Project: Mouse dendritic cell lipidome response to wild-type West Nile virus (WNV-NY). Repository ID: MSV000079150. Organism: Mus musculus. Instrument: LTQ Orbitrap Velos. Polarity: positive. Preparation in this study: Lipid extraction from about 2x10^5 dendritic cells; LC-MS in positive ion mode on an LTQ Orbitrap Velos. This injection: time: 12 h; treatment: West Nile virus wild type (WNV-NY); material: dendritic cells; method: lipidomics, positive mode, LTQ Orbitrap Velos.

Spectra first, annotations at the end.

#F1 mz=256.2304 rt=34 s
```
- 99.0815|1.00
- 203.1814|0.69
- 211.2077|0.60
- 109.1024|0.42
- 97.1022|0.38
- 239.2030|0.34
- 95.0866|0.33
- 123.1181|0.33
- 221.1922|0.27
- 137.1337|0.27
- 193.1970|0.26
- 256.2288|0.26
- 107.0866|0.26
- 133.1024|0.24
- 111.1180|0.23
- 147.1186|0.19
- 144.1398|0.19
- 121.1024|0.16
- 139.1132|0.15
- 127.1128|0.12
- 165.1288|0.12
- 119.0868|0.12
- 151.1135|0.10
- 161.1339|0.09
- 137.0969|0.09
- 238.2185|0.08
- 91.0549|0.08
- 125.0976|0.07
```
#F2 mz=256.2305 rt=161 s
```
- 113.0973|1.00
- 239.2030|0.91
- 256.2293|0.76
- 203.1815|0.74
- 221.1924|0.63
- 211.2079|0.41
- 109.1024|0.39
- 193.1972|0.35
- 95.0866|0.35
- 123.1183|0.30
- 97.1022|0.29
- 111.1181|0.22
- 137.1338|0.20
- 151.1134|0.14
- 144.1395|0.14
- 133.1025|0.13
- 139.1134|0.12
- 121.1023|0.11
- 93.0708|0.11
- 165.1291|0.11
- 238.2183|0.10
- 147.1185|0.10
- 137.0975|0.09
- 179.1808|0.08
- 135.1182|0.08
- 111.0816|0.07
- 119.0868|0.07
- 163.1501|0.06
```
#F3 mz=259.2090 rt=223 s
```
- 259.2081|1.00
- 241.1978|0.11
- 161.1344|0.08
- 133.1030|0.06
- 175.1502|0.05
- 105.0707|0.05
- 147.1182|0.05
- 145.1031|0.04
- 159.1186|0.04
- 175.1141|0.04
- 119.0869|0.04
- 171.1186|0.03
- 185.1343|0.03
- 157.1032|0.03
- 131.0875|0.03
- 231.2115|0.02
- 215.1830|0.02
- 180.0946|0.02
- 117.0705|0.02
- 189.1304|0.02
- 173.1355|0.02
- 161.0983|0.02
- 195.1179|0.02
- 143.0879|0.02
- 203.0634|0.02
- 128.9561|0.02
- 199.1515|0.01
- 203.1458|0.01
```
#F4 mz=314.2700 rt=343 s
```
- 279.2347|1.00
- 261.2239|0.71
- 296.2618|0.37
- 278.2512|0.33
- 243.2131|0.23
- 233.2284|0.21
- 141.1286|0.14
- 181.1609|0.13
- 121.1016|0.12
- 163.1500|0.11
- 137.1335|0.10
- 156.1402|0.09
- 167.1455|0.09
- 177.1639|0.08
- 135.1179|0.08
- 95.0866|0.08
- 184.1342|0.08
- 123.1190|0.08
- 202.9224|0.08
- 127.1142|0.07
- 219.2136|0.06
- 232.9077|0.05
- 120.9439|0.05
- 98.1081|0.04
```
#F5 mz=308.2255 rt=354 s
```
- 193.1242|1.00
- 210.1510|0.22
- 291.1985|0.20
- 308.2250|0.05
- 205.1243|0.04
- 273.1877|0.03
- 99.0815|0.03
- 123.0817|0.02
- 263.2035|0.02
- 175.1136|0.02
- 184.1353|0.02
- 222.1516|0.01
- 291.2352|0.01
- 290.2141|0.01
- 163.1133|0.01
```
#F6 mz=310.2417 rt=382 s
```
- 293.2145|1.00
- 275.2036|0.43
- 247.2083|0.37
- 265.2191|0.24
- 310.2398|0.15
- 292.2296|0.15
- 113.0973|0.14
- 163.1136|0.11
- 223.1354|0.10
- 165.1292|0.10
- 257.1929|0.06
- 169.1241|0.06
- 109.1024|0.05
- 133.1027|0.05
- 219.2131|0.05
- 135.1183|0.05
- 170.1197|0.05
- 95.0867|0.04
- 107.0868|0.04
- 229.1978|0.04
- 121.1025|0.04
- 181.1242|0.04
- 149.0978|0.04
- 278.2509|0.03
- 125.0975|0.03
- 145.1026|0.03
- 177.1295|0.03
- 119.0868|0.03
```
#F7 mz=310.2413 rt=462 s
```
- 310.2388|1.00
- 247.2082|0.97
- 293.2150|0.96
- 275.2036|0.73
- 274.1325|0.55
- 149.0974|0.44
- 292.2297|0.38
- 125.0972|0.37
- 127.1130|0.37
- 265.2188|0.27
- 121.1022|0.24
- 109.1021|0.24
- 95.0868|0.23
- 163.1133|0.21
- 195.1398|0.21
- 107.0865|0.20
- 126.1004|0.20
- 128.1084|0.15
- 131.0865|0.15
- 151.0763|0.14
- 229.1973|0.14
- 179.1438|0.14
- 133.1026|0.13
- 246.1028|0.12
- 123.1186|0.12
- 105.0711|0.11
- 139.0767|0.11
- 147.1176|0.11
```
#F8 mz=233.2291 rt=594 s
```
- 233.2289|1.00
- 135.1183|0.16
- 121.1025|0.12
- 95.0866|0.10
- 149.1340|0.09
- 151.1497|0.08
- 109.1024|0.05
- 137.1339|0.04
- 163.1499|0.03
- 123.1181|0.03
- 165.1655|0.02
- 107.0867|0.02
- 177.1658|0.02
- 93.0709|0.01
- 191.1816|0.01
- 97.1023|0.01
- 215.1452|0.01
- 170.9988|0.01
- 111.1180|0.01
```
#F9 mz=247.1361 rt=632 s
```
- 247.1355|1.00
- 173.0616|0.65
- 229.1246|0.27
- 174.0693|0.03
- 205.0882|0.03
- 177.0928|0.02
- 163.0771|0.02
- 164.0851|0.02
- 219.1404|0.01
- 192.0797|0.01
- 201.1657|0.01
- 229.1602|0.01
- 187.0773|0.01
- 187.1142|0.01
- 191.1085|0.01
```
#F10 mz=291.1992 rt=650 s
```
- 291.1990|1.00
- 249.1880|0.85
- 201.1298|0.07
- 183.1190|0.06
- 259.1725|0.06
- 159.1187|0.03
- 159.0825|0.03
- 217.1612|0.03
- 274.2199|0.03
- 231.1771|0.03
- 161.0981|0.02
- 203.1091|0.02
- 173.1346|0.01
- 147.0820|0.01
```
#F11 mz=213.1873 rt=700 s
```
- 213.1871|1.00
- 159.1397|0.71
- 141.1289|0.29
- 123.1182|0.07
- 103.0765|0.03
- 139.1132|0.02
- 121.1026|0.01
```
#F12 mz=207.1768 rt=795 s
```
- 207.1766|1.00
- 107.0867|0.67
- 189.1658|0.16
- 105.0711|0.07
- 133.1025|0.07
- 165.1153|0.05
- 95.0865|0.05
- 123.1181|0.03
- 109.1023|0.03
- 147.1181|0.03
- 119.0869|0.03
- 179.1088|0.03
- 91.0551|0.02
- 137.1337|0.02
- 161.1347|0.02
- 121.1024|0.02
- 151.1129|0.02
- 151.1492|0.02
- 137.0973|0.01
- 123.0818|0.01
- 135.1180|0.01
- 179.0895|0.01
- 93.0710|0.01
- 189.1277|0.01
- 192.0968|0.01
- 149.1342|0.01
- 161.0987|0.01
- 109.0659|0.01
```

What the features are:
F1 (256.2304): The ion is C15H30NO2+. Confidence 0.98.
Fragment ions: m/z 91.0549 C7H7+ | m/z 95.0866 C7H11+ | m/z 97.1022 C7H13+ | m/z 99.0815 C6H11O+ | m/z 107.0866 C8H11+ | m/z 109.1024 C8H13+ | m/z 111.1180 C8H15+ | m/z 119.0868 C9H11+ | m/z 121.1024 C9H13+ | m/z 123.1181 C9H15+ | m/z 125.0976 C8H13O+ | m/z 127.1128 C8H15O+ | m/z 133.1024 C10H13+ | m/z 137.0969 C9H13O+ | m/z 137.1337 C10H17+ | m/z 139.1132 C9H15O+ | m/z 161.1339 C12H17+ | m/z 193.1970 C14H25+ | m/z 203.1814 C15H23+ | m/z 211.2077 C14H27O+ | m/z 221.1922 C15H25O+ | m/z 238.2185 C15H28NO+ | m/z 239.2030 C15H27O2+ | m/z 256.2288 precursor
F2 (256.2305): The ion is C15H30NO2+. Confidence 0.99.
Fragment ions: m/z 93.0708 C7H9+ | m/z 95.0866 C7H11+ | m/z 97.1022 C7H13+ | m/z 109.1024 C8H13+ | m/z 111.0816 C7H11O+ | m/z 111.1181 C8H15+ | m/z 113.0973 C7H13O+ | m/z 119.0868 C9H11+ | m/z 121.1023 C9H13+ | m/z 123.1183 C9H15+ | m/z 133.1025 C10H13+ | m/z 135.1182 C10H15+ | m/z 137.0975 C9H13O+ | m/z 137.1338 C10H17+ | m/z 139.1134 C9H15O+ | m/z 144.1395 C8H18NO+ | m/z 163.1501 C12H19+ | m/z 179.1808 C13H23+ | m/z 193.1972 C14H25+ | m/z 203.1815 C15H23+ | m/z 211.2079 C14H27O+ | m/z 221.1924 C15H25O+ | m/z 238.2183 C15H28NO+ | m/z 239.2030 C15H27O2+ | m/z 256.2293 precursor
F3 (259.2090): The ion is C18H27O+.
Fragment ions: m/z 105.0707 C8H9+ | m/z 117.0705 C9H9+ | m/z 119.0869 C9H11+ | m/z 131.0875 C10H11+ | m/z 133.1030 C10H13+ | m/z 143.0879 C11H11+ | m/z 145.1031 C11H13+ | m/z 147.1182 C11H15+ | m/z 157.1032 C12H13+ | m/z 159.1186 C12H15+ | m/z 161.0983 C11H13O+ | m/z 161.1344 C12H17+ | m/z 171.1186 C13H15+ | m/z 173.1355 C13H17+ | m/z 175.1141 C12H15O+ | m/z 175.1502 C13H19+ | m/z 185.1343 C14H17+ | m/z 189.1304 C13H17O+ | m/z 199.1515 C15H19+ | m/z 203.1458 C14H19O+ | m/z 215.1830 C16H23+ | m/z 231.2115 C17H27+ | m/z 241.1978 C18H25+ | m/z 259.2081 precursor
F4 (314.2700): The ion is C18H36NO3+.
Fragment ions: m/z 95.0866 C7H11+ | m/z 121.1016 C9H13+ | m/z 123.1190 C9H15+ | m/z 127.1142 C8H15O+ | m/z 135.1179 C10H15+ | m/z 137.1335 C10H17+ | m/z 141.1286 C9H17O+ | m/z 156.1402 C9H18NO+ | m/z 163.1500 C12H19+ | m/z 167.1455 C11H19O+ | m/z 181.1609 C12H21O+ | m/z 184.1342 C10H18NO2+ | m/z 219.2136 C16H27+ | m/z 233.2284 C17H29+ | m/z 243.2131 C18H27+ | m/z 261.2239 C18H29O+ | m/z 278.2512 C18H32NO+ | m/z 279.2347 C18H31O2+ | m/z 296.2618 C18H34NO2+
F5 (308.2255): The ion is C18H30NO3+.
Fragment ions: m/z 193.1242 C12H17O2+ | m/z 210.1510 C12H20NO2+ | m/z 291.1985 C18H27O3+ | m/z 308.2250 precursor
F6 (310.2417): The ion is C18H32NO3+. Confidence 1.00.
Fragment ions: m/z 95.0867 C7H11+ | m/z 107.0868 C8H11+ | m/z 109.1024 C8H13+ | m/z 113.0973 C7H13O+ | m/z 121.1025 C9H13+ | m/z 133.1027 C10H13+ | m/z 135.1183 C10H15+ | m/z 163.1136 C11H15O+ | m/z 165.1292 C11H17O+ | m/z 169.1241 C10H17O2+ | m/z 170.1197 C9H16NO2+ | m/z 181.1242 C11H17O2+ | m/z 219.2131 C16H27+ | m/z 223.1354 C13H19O3+ | m/z 229.1978 C17H25+ | m/z 247.2083 C17H27O+ | m/z 257.1929 C18H25O+ | m/z 265.2191 C17H29O2+ | m/z 275.2036 C18H27O2+ | m/z 292.2296 C18H30NO2+ | m/z 293.2145 C18H29O3+ | m/z 310.2398 precursor
F7 (310.2413): The ion is C18H32NO3+.
Fragment ions: m/z 95.0868 C7H11+ | m/z 105.0711 C8H9+ | m/z 107.0865 C8H11+ | m/z 109.1021 C8H13+ | m/z 121.1022 C9H13+ | m/z 123.1186 C9H15+ | m/z 125.0972 C8H13O+ | m/z 127.1130 C8H15O+ | m/z 128.1084 C7H14NO+ | m/z 131.0865 C10H11+ | m/z 133.1026 C10H13+ | m/z 139.0767 C8H11O2+ | m/z 147.1176 C11H15+ | m/z 149.0974 C10H13O+ | m/z 151.0763 C9H11O2+ | m/z 163.1133 C11H15O+ | m/z 179.1438 C12H19O+ | m/z 195.1398 C12H19O2+ | m/z 229.1973 C17H25+ | m/z 247.2082 C17H27O+ | m/z 265.2188 C17H29O2+ | m/z 275.2036 C18H27O2+ | m/z 292.2297 C18H30NO2+ | m/z 293.2150 C18H29O3+ | m/z 310.2388 precursor
F8 (233.2291): The ion is C17H29+.
Fragment ions: m/z 93.0709 C7H9+ | m/z 95.0866 C7H11+ | m/z 97.1023 C7H13+ | m/z 107.0867 C8H11+ | m/z 109.1024 C8H13+ | m/z 121.1025 C9H13+ | m/z 123.1181 C9H15+ | m/z 135.1183 C10H15+ | m/z 137.1339 C10H17+ | m/z 149.1340 C11H17+ | m/z 151.1497 C11H19+ | m/z 163.1499 C12H19+ | m/z 165.1655 C12H21+ | m/z 177.1658 C13H21+ | m/z 191.1816 C14H23+ | m/z 233.2289 precursor
Chance of each structure for C17H30O [M+H-H2O]+: heptadeca-7,9,12-trien-6-ol, CCCCC=CCC=CC=CC(O)CCCCC: 0.13 | C=CCCCCCC(O)C=CC=CCCCCC (in silico): 0.04 | not listed: 0.83
F9 (247.1361): C15H19O3+; most likely C15H18O3 as [M+H]+. No structure assigned. Confidence 0.71.
Fragment ions: m/z 173.0616 C11H9O2+ | m/z 205.0882 C12H13O3+ | m/z 229.1246 C15H17O2+ | m/z 247.1355 precursor
F10 (291.1992): The ion is C18H27O3+. Confidence 1.00.
Fragment ions: m/z 201.1298 C14H17O+ | m/z 249.1880 C16H25O2+ | m/z 259.1725 C17H23O2+ | m/z 291.1990 precursor
F11 (213.1873): The ion is C13H25O2+. Likely class: Fatty Acyls. Confidence 0.97.
Fragment ions: m/z 103.0765 C5H11O2+ | m/z 123.1182 C9H15+ | m/z 141.1289 C9H17O+ | m/z 159.1397 C9H19O2+ | m/z 213.1871 precursor
F12 (207.1768): The ion is C14H23O+.
Fragment ions: m/z 95.0865 C7H11+ | m/z 105.0711 C8H9+ | m/z 107.0867 C8H11+ | m/z 109.1023 C8H13+ | m/z 119.0869 C9H11+ | m/z 123.1181 C9H15+ | m/z 133.1025 C10H13+ | m/z 147.1181 C11H15+ | m/z 189.1658 C14H21+ | m/z 207.1766 precursor
